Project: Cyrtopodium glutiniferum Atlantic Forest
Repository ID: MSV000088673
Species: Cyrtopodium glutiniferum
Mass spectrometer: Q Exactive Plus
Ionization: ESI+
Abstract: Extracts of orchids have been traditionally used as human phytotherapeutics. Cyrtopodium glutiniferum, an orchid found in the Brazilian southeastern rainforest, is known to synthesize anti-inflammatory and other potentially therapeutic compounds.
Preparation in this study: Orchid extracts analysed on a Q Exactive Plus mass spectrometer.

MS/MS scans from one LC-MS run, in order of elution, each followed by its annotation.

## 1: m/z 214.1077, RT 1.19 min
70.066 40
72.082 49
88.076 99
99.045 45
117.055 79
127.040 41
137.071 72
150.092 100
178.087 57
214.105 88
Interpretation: No confident match or formula.

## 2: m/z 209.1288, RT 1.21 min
87.045 33 C4H7O2+
96.045 16 C5H6NO+
114.092 63 C6H12NO+ (loss of C5H5NO)
124.040 58 C6H6NO2+ (loss of C5H11N)
126.055 39 C6H8NO2+ (loss of C5H9N)
150.055 29 C8H8NO2+ (loss of C3H9N)
164.071 23 C9H10NO2+ (loss of C2H7N)
191.082 18
192.065 20
209.129 100 C11H17N2O2+ precursor
Interpretation: The ion is C11H17N2O2+.

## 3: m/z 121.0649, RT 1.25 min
53.039 7 C4H5+ (loss of C4H4O)
81.034 10 C5H5O+ (loss of C3H4)
91.055 26 C7H7+ (loss of CH2O)
93.071 45 C7H9+ (loss of CO)
94.066 13
94.074 6
95.050 10 C6H7O+ (loss of C2H2)
103.055 38 C8H7+ (loss of H2O)
104.058 7
121.065 100 C8H9O+ precursor
Interpretation: The ion is C8H9O+.

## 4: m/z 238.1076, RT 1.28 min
70.066 28 C4H8N+
86.061 11 C4H8NO+
107.050 47 C7H7O+
116.071 84 C5H10NO2+
117.075 7
123.045 100 C7H7O2+
124.048 10
132.066 39 C5H10NO3+
147.064 6
238.107 20 C12H16NO4+ precursor
Interpretation: The ion is C12H16NO4+.

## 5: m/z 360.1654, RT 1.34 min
85.029 37 C4H5O2+
127.039 18 C6H7O3+
137.060 100 C8H9O2+
138.063 10
145.050 18 C6H9O4+
163.060 45 C6H11O5+
188.092 10 C8H14NO4+
206.103 26 C8H16NO5+
342.156 19 C16H24NO7+ (loss of H2O)
360.165 15 C16H26NO8+ precursor
Interpretation: The ion is C16H26NO8+.

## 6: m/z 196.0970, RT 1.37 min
87.045 17 C4H7O2+
96.045 22 C5H6NO+
101.060 12 C5H9O2+ (loss of C5H5NO)
107.050 36 C7H7O+ (loss of C3H7NO2)
110.061 18 C6H8NO+ (loss of C4H6O2)
137.060 18 C8H9O2+ (loss of C2H5NO)
150.092 13 C9H12NO+ (loss of CH2O2)
152.071 36 C8H10NO2+ (loss of C2H4O)
180.066 16 C9H10NO3+ (loss of CH4)
196.097 100 C10H14NO3+ precursor
Interpretation: C10H14NO3+; most likely C10H13NO3 as [M+H]+. No structure assigned.

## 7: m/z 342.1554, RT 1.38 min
70.066 61 C4H8N+
85.029 98 C4H5O2+
107.050 46 C7H7O+
121.065 33 C8H9O+
127.039 52 C6H7O3+
137.060 65 C8H9O2+
145.050 43 C6H9O4+
163.061 89 C6H11O5+
324.146 58 C16H22NO6+ (loss of H2O)
342.155 100 C16H24NO7+ precursor
Interpretation: The ion is C16H24NO7+. May be an in-source fragment of 5.

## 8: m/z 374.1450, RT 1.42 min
72.082 35 C4H10N+
137.060 17 C8H9O2+
149.060 28 C9H9O2+
153.055 29 C8H9O3+
156.077 20
178.087 17 C10H12NO2+
180.088 32 C6H14NO5+
269.161 19
356.134 100 C16H22NO8+ (loss of H2O)
357.136 25
Interpretation: C16H24NO9+; most likely C16H23NO9 as [M+H]+. No structure assigned.

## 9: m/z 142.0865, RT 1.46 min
55.055 14 C4H7+ (loss of C3H5NO2)
56.050 82 C3H6N+ (loss of C4H6O2)
60.045 22 C2H6NO+ (loss of C5H6O)
82.066 33 C5H8N+ (loss of C2H4O2)
83.050 18 C5H7O+ (loss of C2H5NO)
98.061 8 C5H8NO+ (loss of C2H4O)
100.076 100 C5H10NO+ (loss of C2H2O)
101.079 12
125.024 16
142.087 35 C7H12NO2+ precursor
Interpretation: The ion is C7H12NO2+.

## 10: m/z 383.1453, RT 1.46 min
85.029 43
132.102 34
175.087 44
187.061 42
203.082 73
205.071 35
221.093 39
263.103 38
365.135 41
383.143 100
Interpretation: No confident match or formula.

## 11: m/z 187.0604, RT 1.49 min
69.034 54 C4H5O+
72.045 20
73.029 21 C3H5O2+
81.034 77 C5H5O+
85.029 93 C4H5O2+
99.045 33 C5H7O2+ (loss of C3H4O3)
127.039 44 C6H7O3+ (loss of C2H4O2)
128.071 69
170.082 55
187.061 100 C8H11O5+ precursor
Interpretation: The ion is C8H11O5+. May be an in-source fragment.

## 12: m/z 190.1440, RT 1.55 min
58.066 17 C3H8N+
69.034 9 C4H5O+
69.071 10 C5H9+
85.066 10 C5H9O+
86.097 9 C5H12N+
100.040 9 C4H6NO2+ (loss of C5H14O)
126.128 26 C8H16N+ (loss of CH2O2 + H2O)
144.139 100 C8H18NO+ (loss of CH2O2)
145.142 15
190.145 19 C9H20NO3+ precursor
Interpretation: C9H20NO3+; most likely C9H19NO3 as [M+H]+. No structure assigned. Likely class: Carboxylic acids and derivatives.
Candidates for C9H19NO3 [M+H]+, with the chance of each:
- CCC(C)C(NC(C)CO)C(=O)O, p=10%
- not listed, p=90%

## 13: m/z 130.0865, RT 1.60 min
56.050 6 C3H6N+ (loss of C3H6O2)
67.055 3
70.066 6 C4H8N+ (loss of C2H4O2)
84.045 25 C4H6NO+ (loss of C2H6O)
84.081 100 C5H10N+ (loss of CH2O2)
85.085 10
112.076 7 C6H10NO+ (loss of H2O)
130.087 39 C6H12NO2+ precursor
Interpretation: The ion is C6H12NO2+.

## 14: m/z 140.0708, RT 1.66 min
69.071 18 C5H9+ (loss of C2HNO2)
70.066 14 C4H8N+ (loss of C3H2O2)
81.034 13 C5H5O+ (loss of C2H5NO)
94.066 9 C6H8N+ (loss of CH2O2)
96.045 23 C5H6NO+ (loss of C2H4O)
98.061 11 C5H8NO+ (loss of C2H2O)
109.029 23 C6H5O2+ (loss of CH5N)
112.076 19 C6H10NO+ (loss of CO)
122.061 39 C7H8NO+ (loss of H2O)
140.071 100 C7H10NO2+ precursor
Interpretation: The ion is C7H10NO2+.

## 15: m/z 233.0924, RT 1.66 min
81.045 28 C4H5N2+
107.050 63 C7H7O+
127.051 100 C5H7N2O2+
128.071 15 C6H10NO2+
142.123 16
187.088 17 C11H11N2O+ (loss of CH2O2)
188.129 60
215.082 86 C12H11N2O2+ (loss of H2O)
216.086 25
233.093 41 C12H13N2O3+ precursor
Interpretation: C12H13N2O3+; most likely C12H12N2O3 as [M+H]+. No structure assigned.

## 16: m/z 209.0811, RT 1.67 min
70.066 4
93.071 6 C7H9+
121.065 100 C8H9O+ (loss of C3H4O3)
122.097 4
151.076 8 C9H11O2+ (loss of C2H2O2)
164.071 11
164.107 4
166.087 9
191.082 5
192.102 5
Interpretation: The ion is C11H13O4+.

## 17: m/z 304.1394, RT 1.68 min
72.082 5
84.082 5
107.050 100 C7H7O+
108.053 10
110.072 13
124.076 46
142.087 11
152.082 5
198.088 14
304.139 8 C13H22NO7+ precursor
Interpretation: The ion is C13H22NO7+.

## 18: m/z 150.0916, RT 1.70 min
91.055 7 C7H7+ (loss of C2H5NO)
95.050 2 C6H7O+ (loss of C3H5N)
96.045 2 C5H6NO+ (loss of C4H6)
105.070 3 C8H9+ (loss of CH3NO)
119.049 5 C8H7O+ (loss of CH5N)
122.060 2 C7H8NO+ (loss of C2H4)
123.044 1
123.092 2
126.055 4
150.092 100 C9H12NO+ precursor
Interpretation: The ion is C9H12NO+.

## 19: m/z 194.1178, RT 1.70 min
80.050 6 C5H6N+
87.045 17 C4H7O2+
93.071 6 C7H9+
103.055 3
108.081 25 C7H10N+ (loss of C4H6O2)
121.065 100 C8H9O+ (loss of C3H7NO)
122.068 11
177.103 4
194.118 25 C11H16NO2+ precursor
Interpretation: C11H16NO2+; most likely C11H15NO2 as [M+H]+. No structure assigned.

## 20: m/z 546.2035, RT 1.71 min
69.034 17 C4H5O+
85.029 56 C4H5O2+
97.029 23 C5H5O2+
109.029 34 C6H5O2+
127.039 42 C6H7O3+
145.050 21 C6H9O4+
163.060 35 C6H11O5+
187.061 100 C8H11O5+
205.071 73 C8H13O6+
349.114 13 C14H21O10+
Interpretation: C20H36NO16+; most likely C20H32O16 as [M+NH4]+. No structure assigned.

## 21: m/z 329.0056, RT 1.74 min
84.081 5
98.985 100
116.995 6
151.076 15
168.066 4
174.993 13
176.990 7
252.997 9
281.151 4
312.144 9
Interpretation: Unknown.

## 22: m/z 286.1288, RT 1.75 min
70.066 39 C4H8N+
94.066 19 C6H8N+
107.050 100 C7H7O+
112.051 21
112.076 27 C6H10NO+
162.076 35 C6H12NO4+
180.087 34 C6H14NO5+
226.108 20 C11H16NO4+ (loss of C2H4O2)
269.114 21
286.129 39 C13H20NO6+ precursor
Interpretation: C13H20NO6+; most likely C13H19NO6 as [M+H]+. No structure assigned.

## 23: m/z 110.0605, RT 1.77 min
55.055 8 C4H7+ (loss of C2HNO)
65.039 4 C5H5+ (loss of CH3NO)
68.050 15 C4H6N+ (loss of C2H2O)
69.034 3 C4H5O+ (loss of C2H3N)
82.038 3
82.053 5
82.066 12 C5H8N+ (loss of CO)
83.050 19 C5H7O+ (loss of HCN)
83.061 8
110.061 100 C6H8NO+ precursor
Interpretation: The ion is C6H8NO+.

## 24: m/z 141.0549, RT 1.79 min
81.034 16 C5H5O+ (loss of C2H4O2)
82.066 9
86.061 23
96.045 11
96.081 11
100.076 18
109.029 100 C6H5O2+ (loss of CH4O)
110.032 11
124.040 15
124.076 12
Interpretation: C7H9O3+; most likely C7H8O3 as [M+H]+. No structure assigned.
Candidates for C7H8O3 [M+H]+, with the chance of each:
- 2-Methoxyhydroquinone, COc1cc(O)ccc1O, p=16%
- 3-Methoxycatechol, COc1cccc(O)c1O, p=12%
- 2-methoxyresorcinol, COc1c(O)cccc1O, p=4%
- 4-methoxybenzene-1,3-diol, COc1ccc(O)cc1O, p=4%
- not listed, p=64%

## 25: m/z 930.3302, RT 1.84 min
81.034 17 C5H5O+
85.029 66 C4H5O2+
97.029 24 C5H5O2+
109.029 82 C6H5O2+
127.039 66 C6H7O3+
145.050 21 C6H9O4+
163.061 20 C6H11O5+
187.061 45 C8H11O5+
205.071 20 C8H13O6+
247.082 100 C10H15O7+
Interpretation: C34H60NO28+; most likely C34H56O28 as [M+NH4]+. No structure assigned.

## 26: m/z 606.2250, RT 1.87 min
81.034 43 C5H5O+
85.029 90 C4H5O2+
97.029 43 C5H5O2+
109.029 97 C6H5O2+
127.039 88 C6H7O3+
187.060 65 C8H11O5+
205.071 30 C8H13O6+
229.072 30 C10H13O6+
247.082 100 C10H15O7+
391.124 31
Interpretation: C22H40NO18+; most likely C22H36O18 as [M+NH4]+. No structure assigned. Likely class: Organooxygen compounds.

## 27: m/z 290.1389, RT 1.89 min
107.050 79 C7H7O+
121.065 48 C8H9O+
126.055 26 C6H8NO2+
145.098 41
146.082 62 C6H12NO3+
154.087 41 C8H12NO2+
172.097 43 C8H14NO3+
184.097 100 C9H14NO3+
273.145 28
290.140 34 C16H20NO4+ precursor
Interpretation: The ion is C16H20NO4+.

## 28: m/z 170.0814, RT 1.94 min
68.050 23 C4H6N+
69.034 34 C4H5O+
72.045 34 C3H6NO+ (loss of C5H6O2)
84.045 19 C4H6NO+ (loss of C4H6O2)
89.072 40
96.045 100 C5H6NO+ (loss of C3H6O2)
124.076 20 C7H10NO+ (loss of CH2O2)
124.113 21
152.071 74 C8H10NO2+ (loss of H2O)
170.082 72 C8H12NO3+ precursor
Interpretation: The ion is C8H12NO3+.

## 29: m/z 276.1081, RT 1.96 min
84.045 9 C4H6NO+
96.045 12 C5H6NO+
98.061 9 C5H8NO+
126.055 23 C6H8NO2+
138.055 100 C7H8NO2+
139.059 10
144.066 26 C6H10NO3+
168.066 18 C8H10NO3+
186.077 17 C8H12NO4+ (loss of C3H6O3)
276.110 8 C11H18NO7+ precursor
Interpretation: The ion is C11H18NO7+.

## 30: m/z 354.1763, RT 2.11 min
61.029 12 C2H5O2+
79.055 21 C6H7+
93.071 14 C7H9+
97.065 11 C6H9O+
103.076 13 C5H11O2+
107.050 16 C7H7O+
121.065 11 C8H9O+
139.076 100 C8H11O2+
157.086 55 C8H13O3+
175.097 46 C8H15O4+
Interpretation: C14H28NO9+; most likely C14H24O9 as [M+NH4]+. No structure assigned.
Candidates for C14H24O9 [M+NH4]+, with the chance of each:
- O=C(O)CC1(O)CCC(OC2OC(CO)C(O)C(O)C2O)CC1 (in silico), p=9%
- O=C(O)CC1(OC2OC(CO)C(O)C(O)C2O)CCC(O)CC1, p=9%
- not listed, p=82%
